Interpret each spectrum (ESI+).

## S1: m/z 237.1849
mz:55.0546; i:0.062; label:C4H7+
mz:61.0109; i:0.110
mz:67.0544; i:0.562; label:C5H7+
mz:69.0700; i:0.035
mz:79.0543; i:0.105; label:C6H7+
mz:81.0699; i:0.570; label:C6H9+
mz:86.0059; i:0.109
mz:91.0543; i:0.046; label:C7H7+
mz:93.0699; i:0.116; label:C7H9+
mz:95.0492; i:0.034
mz:95.0856; i:1.000; label:C7H11+
mz:107.0856; i:0.074; label:C8H11+
mz:109.1012; i:0.435; label:C8H13+
mz:119.0855; i:0.039
mz:121.1012; i:0.080; label:C9H13+
mz:123.1168; i:0.073; label:C9H15+
mz:131.0856; i:0.034
mz:135.1169; i:0.060; label:C10H15+
mz:145.1014; i:0.040
mz:152.0165; i:0.255
mz:159.1167; i:0.033
mz:163.1118; i:0.040; label:C11H15O+ (loss of C4H10O)
mz:177.0118; i:0.153
mz:191.0275; i:0.050
mz:193.9731; i:0.139
mz:201.1640; i:0.060; label:C15H21+ (loss of 2 H2O)
mz:219.1746; i:0.033
mz:237.1848; i:0.197; label:precursor
Result: The ion is C15H25O2+. Confidence 1.00. Eluted at 2.8 min.

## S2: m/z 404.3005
mz:55.0546; i:0.442; label:C4H7+
mz:62.0603; i:0.594
mz:67.0544; i:1.000; label:C5H7+
mz:69.0701; i:0.345; label:C5H9+
mz:70.0653; i:0.299
mz:71.0857; i:0.335; label:C5H11+
mz:72.0809; i:0.419
mz:79.0543; i:0.495; label:C6H7+
mz:81.0700; i:0.746; label:C6H9+
mz:83.0855; i:0.294; label:C6H11+
mz:91.0542; i:0.441; label:C7H7+
mz:93.0700; i:0.492; label:C7H9+
mz:95.0492; i:0.215; label:C6H7O+
mz:95.0855; i:0.469; label:C7H11+
mz:97.1012; i:0.294; label:C7H13+
mz:99.0805; i:0.218; label:C6H11O+
mz:105.0701; i:0.359; label:C8H9+
mz:107.0857; i:0.365; label:C8H11+
mz:109.1013; i:0.524; label:C8H13+
mz:118.0863; i:0.259
mz:121.1010; i:0.210; label:C9H13+
mz:173.1174; i:0.210; label:C9H17O3+
mz:227.1280; i:0.252
mz:229.1437; i:0.674; label:C12H21O4+
mz:269.1750; i:0.348
mz:277.2162; i:0.402; label:C18H29O2+
mz:351.2539; i:0.694; label:C21H35O4+ (loss of 2 H2O + NH3)
mz:386.2333; i:0.215
Result: The ion is C21H42NO6+. Confidence 0.97. Eluted at 2.8 min.

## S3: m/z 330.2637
mz:55.0546; i:0.580; label:C4H7+
mz:67.0544; i:0.317; label:C5H7+
mz:69.0700; i:0.137; label:C5H9+
mz:71.0856; i:0.456; label:C5H11+
mz:79.0543; i:0.239; label:C6H7+
mz:81.0699; i:0.324; label:C6H9+
mz:83.0855; i:0.406; label:C6H11+
mz:91.0542; i:0.114; label:C7H7+
mz:93.0699; i:0.170; label:C7H9+
mz:95.0855; i:0.168; label:C7H11+
mz:97.1012; i:0.939; label:C7H13+
mz:99.0805; i:0.252; label:C6H11O+
mz:105.0699; i:0.094; label:C8H9+
mz:107.0855; i:0.291; label:C8H11+
mz:109.1012; i:0.082; label:C8H13+
mz:119.0855; i:0.080; label:C9H11+
mz:125.0961; i:0.736; label:C8H13O+
mz:133.1012; i:0.080; label:C10H13+
mz:135.0806; i:0.073; label:C9H11O+
mz:151.1118; i:0.217; label:C10H15O+
mz:161.1325; i:0.154; label:C12H17+
mz:163.1118; i:0.103; label:C11H15O+
mz:171.1016; i:0.623; label:C9H15O3+
mz:179.1431; i:0.181; label:C12H19O+
mz:189.1122; i:0.881; label:C9H17O4+
mz:259.2057; i:0.087; label:C18H27O+ (loss of H9NO3)
mz:277.2162; i:1.000; label:C18H29O2+ (loss of 2 H2O + NH3)
mz:295.2267; i:0.305; label:C18H31O3+ (loss of H2O + NH3)
Result: The ion is C18H36NO4+. Likely class: Fatty Acyls. Confidence 1.00. Eluted at 2.8 min.

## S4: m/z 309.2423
mz:55.0182; i:0.128; label:C3H3O+
mz:55.0546; i:0.237; label:C4H7+
mz:67.0544; i:0.526; label:C5H7+
mz:69.0700; i:0.189; label:C5H9+
mz:71.0856; i:0.200; label:C5H11+
mz:79.0543; i:0.445; label:C6H7+
mz:81.0335; i:0.213; label:C5H5O+
mz:81.0699; i:1.000; label:C6H9+
mz:91.0542; i:0.233; label:C7H7+
mz:93.0699; i:0.379; label:C7H9+
mz:95.0492; i:0.178; label:C6H7O+
mz:95.0855; i:0.351; label:C7H11+
mz:97.1012; i:0.125; label:C7H13+
mz:99.0805; i:0.172; label:C6H11O+
mz:105.0700; i:0.202; label:C8H9+
mz:107.0491; i:0.127; label:C7H7O+
mz:107.0855; i:0.246; label:C8H11+
mz:109.0648; i:0.491; label:C7H9O+
mz:109.1012; i:0.165; label:C8H13+
mz:119.0856; i:0.164; label:C9H11+
mz:121.1012; i:0.155; label:C9H13+
mz:123.0804; i:0.133; label:C8H11O+
mz:135.0805; i:0.132; label:C9H11O+
mz:135.1169; i:0.136; label:C10H15+
mz:151.1119; i:0.134; label:C10H15O+
mz:273.1852; i:0.171
mz:277.2162; i:0.507; label:C18H29O2+ (loss of CH4O)
mz:291.1957; i:0.574
Result: The ion is C19H33O3+. Likely class: Fatty Acyls. Confidence 1.00. Eluted at 2.8 min.

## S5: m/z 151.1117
mz:53.0389; i:0.010; label:C4H5+ (loss of C6H10O)
mz:55.0546; i:0.008; label:C4H7+ (loss of C6H8O)
mz:56.0498; i:0.008
mz:57.0531; i:0.009
mz:57.0702; i:0.025; label:C4H9+ (loss of C6H6O)
mz:61.0110; i:0.005
mz:67.0544; i:0.043; label:C5H7+ (loss of C5H8O)
mz:69.0700; i:0.008; label:C5H9+ (loss of C5H6O)
mz:79.0543; i:0.017; label:C6H7+ (loss of C4H8O)
mz:81.0335; i:0.107; label:C5H5O+ (loss of C5H10)
mz:81.0699; i:0.035; label:C6H9+ (loss of C4H6O)
mz:83.0491; i:0.006; label:C5H7O+ (loss of C5H8)
mz:91.0542; i:0.016; label:C7H7+ (loss of C3H8O)
mz:93.0699; i:0.009; label:C7H9+ (loss of C3H6O)
mz:94.0413; i:0.052; label:C6H6O+•
mz:95.0492; i:0.119; label:C6H7O+ (loss of C4H8)
mz:95.0855; i:0.022; label:C7H11+ (loss of C3H4O)
mz:105.0566; i:0.007
mz:105.0700; i:0.033; label:C8H9+ (loss of C2H6O)
mz:107.0491; i:0.005; label:C7H7O+ (loss of C3H8)
mz:107.0857; i:0.008; label:C8H11+ (loss of C2H4O)
mz:109.0649; i:0.014; label:C7H9O+ (loss of C3H6)
mz:109.1011; i:0.006; label:C8H13+ (loss of C2H2O)
mz:110.0348; i:0.008
mz:123.0805; i:0.017; label:C8H11O+ (loss of C2H4)
mz:133.1012; i:0.010; label:C10H13+ (loss of H2O)
mz:134.0358; i:0.006
mz:151.1118; i:1.000; label:precursor
Result: The ion is C10H15O+. Confidence 1.00. Eluted at 2.8 min.

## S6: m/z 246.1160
mz:55.0546; i:0.081; label:C4H7+
mz:58.9953; i:0.352; label:C2H3S+
mz:67.0544; i:0.046; label:C5H7+
mz:69.0700; i:0.080; label:C5H9+
mz:76.0216; i:0.083; label:C2H6NS+
mz:81.0700; i:0.062; label:C6H9+
mz:86.0059; i:0.081; label:C3H4NS+
mz:86.0601; i:0.148; label:C4H8NO+
mz:86.9900; i:0.150; label:C3H3OS+
mz:95.0855; i:0.043; label:C7H11+
mz:97.1013; i:0.073; label:C7H13+
mz:100.1121; i:0.103; label:C6H14N+
mz:105.0006; i:0.090; label:C3H5O2S+
mz:107.0857; i:0.065; label:C8H11+
mz:114.1278; i:0.079; label:C7H16N+
mz:124.1122; i:0.098; label:C8H14N+
mz:125.0961; i:0.055; label:C8H13O+
mz:132.0117; i:0.046; label:C4H6NO2S+
mz:142.1228; i:0.441; label:C8H16NO+
mz:154.1227; i:0.590; label:C9H16NO+ (loss of C2H4O2S)
mz:173.0269; i:0.105; label:C7H9O3S+ (loss of C4H11N)
mz:182.1000; i:0.058; label:C10H16NS+ (loss of CH2O2 + H2O)
mz:200.1106; i:0.130; label:C10H18NOS+ (loss of CH2O2)
mz:218.1210; i:0.120; label:C10H20NO2S+ (loss of CO)
mz:228.1054; i:0.428; label:C11H18NO2S+ (loss of H2O)
mz:229.0898; i:0.053; label:C11H17O3S+ (loss of NH3)
mz:229.1255; i:0.050
mz:246.1159; i:1.000; label:precursor
Result: The ion is C11H20NO3S+. Confidence 0.98. Eluted at 2.8 min.

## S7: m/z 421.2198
mz:55.0547; i:0.055; label:C4H7+
mz:57.0339; i:0.033; label:C3H5O+
mz:67.0546; i:0.073; label:C5H7+
mz:69.0701; i:0.037; label:C5H9+
mz:79.0543; i:0.073; label:C6H7+
mz:81.0336; i:0.047; label:C5H5O+
mz:81.0701; i:0.070; label:C6H9+
mz:83.0855; i:0.033; label:C6H11+
mz:91.0542; i:0.070; label:C7H7+
mz:93.0700; i:0.055; label:C7H9+
mz:95.0491; i:0.033; label:C6H7O+
mz:95.0856; i:0.058; label:C7H11+
mz:98.9843; i:0.032
mz:105.0701; i:0.050; label:C8H9+
mz:107.0491; i:0.049; label:C7H7O+
mz:107.0856; i:0.033; label:C8H11+
mz:109.1012; i:0.033; label:C8H13+
mz:117.0700; i:0.034; label:C9H9+
mz:155.0104; i:0.048
mz:219.0993; i:0.496; label:C11H16NaO3+
mz:247.0944; i:0.224; label:C12H16NaO4+
mz:248.1016; i:0.049
mz:255.0847; i:0.032; label:C10H16NaO6+
mz:277.1049; i:0.647; label:C13H18NaO5+
mz:291.1206; i:0.137; label:C14H20NaO5+
mz:333.1307; i:0.034; label:C16H22NaO6+ (loss of C5H12O)
mz:403.2093; i:0.037; label:C21H32NaO6+ (loss of H2O)
mz:421.2192; i:1.000; label:precursor
Result: Ion C21H34NaO7+, likely [M+Na]+ of C21H34O7; structure open. Confidence 0.91. Eluted at 2.8 min.

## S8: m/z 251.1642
mz:55.0546; i:0.296; label:C4H7+
mz:67.0544; i:0.950; label:C5H7+
mz:69.0700; i:0.234; label:C5H9+
mz:71.0128; i:0.172; label:C3H3O2+
mz:79.0543; i:0.827; label:C6H7+
mz:81.0335; i:0.349; label:C5H5O+
mz:81.0699; i:1.000; label:C6H9+
mz:91.0543; i:0.985; label:C7H7+
mz:93.0699; i:0.629; label:C7H9+
mz:95.0492; i:0.381; label:C6H7O+
mz:95.0855; i:0.597; label:C7H11+
mz:105.0700; i:0.715; label:C8H9+
mz:107.0492; i:0.322; label:C7H7O+
mz:107.0856; i:0.304; label:C8H11+
mz:109.0649; i:0.307; label:C7H9O+
mz:109.1011; i:0.197; label:C8H13+
mz:117.0699; i:0.349; label:C9H9+
mz:119.0856; i:0.482; label:C9H11+
mz:121.0649; i:0.262; label:C8H9O+
mz:121.1012; i:0.218; label:C9H13+
mz:129.0699; i:0.159; label:C10H9+
mz:131.0856; i:0.563; label:C10H11+
mz:133.1012; i:0.186; label:C10H13+
mz:135.0805; i:0.159; label:C9H11O+
mz:145.1012; i:0.292; label:C11H13+
mz:187.1483; i:0.178; label:C14H19+ (loss of CH2O2 + H2O)
mz:233.1536; i:0.843; label:C15H21O2+ (loss of H2O)
mz:251.1638; i:0.813; label:precursor
Result: The ion is C15H23O3+. Confidence 1.00. Eluted at 2.8 min.

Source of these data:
Sample origin: Mus musculus
Mass spectrometer: Q Exactive
Material: small intestine tissue
Treatment: uninfected control
Time: 89 days post infection
Setting: ileum
Health: healthy
Method: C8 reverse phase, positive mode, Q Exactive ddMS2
Distance from anus: 10 cm
Data set: Mice GIMap Small-Intestine Positive
MassIVE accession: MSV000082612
